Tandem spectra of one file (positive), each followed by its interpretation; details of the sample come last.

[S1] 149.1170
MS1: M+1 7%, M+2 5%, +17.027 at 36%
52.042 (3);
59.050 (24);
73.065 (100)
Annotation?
The ion is C7H17O3+. Estimated probability 0.98. Retention time: 1058 s. Energy setting: 35.
Peak assignments: m/z 59.050 C3H7O+ (loss of C4H10O2); m/z 73.065 C4H9O+ (loss of C3H8O2)

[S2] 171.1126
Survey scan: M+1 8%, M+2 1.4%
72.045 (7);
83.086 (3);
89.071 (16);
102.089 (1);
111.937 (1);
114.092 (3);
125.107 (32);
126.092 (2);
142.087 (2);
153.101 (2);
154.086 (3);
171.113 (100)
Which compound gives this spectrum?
The ion is C8H15N2O2+. Estimated probability 0.99. Retention time: 1061 s. Energy setting: 35.
Structure candidates for C8H14N2O2 [M+H]+, most likely first: 1,5-diazecane-2,6-dione, O=C1CCCCNC(=O)CCN1, p=0.10; something else, p=0.90
Peak assignments: m/z 72.045 C3H6NO+ (loss of C5H9NO); m/z 83.086 C6H11+ (loss of C2H4N2O2); m/z 89.071 C3H9N2O+ (loss of C5H6O); m/z 114.092 C6H12NO+ (loss of C2H3NO); m/z 125.107 C7H13N2+ (loss of CH2O2); m/z 126.092 C7H12NO+ (loss of CH3NO); m/z 142.087 C7H12NO2+ (loss of CH3N); m/z 153.101 C8H13N2O+ (loss of H2O); m/z 154.086 C8H12NO2+ (loss of NH3); m/z 171.113 precursor

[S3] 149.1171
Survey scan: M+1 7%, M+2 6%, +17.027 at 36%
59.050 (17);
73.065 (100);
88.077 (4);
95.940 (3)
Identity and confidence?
C7H17O3+; most likely C7H16O3 as [M+H]+. No structure assigned. Estimated probability 0.98. Retention time: 1082 s. Energy setting: 35.
Structure candidates for C7H16O3 [M+H]+, most likely first: 1-(1-methoxypropan-2-yloxy)propan-2-ol, COCC(C)OCC(C)O, p=0.21; 2-(2-methoxypropoxy)propan-1-ol, COC(C)COC(C)CO, p=0.03; something else, p=0.76
Peak assignments: m/z 59.050 C3H7O+ (loss of C4H10O2); m/z 73.065 C4H9O+ (loss of C3H8O2)

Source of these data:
Organism or sample type: Mus musculus
Acquired on: Thermo Q Exactive Orbitrap
Genotype: wild type dam
Material: fetal brain
Health: normal pregnancy (euglycemic)
Time: embryonic day 15
Treatment: 13C-glucose infusion of dam for 3 hours
Sample: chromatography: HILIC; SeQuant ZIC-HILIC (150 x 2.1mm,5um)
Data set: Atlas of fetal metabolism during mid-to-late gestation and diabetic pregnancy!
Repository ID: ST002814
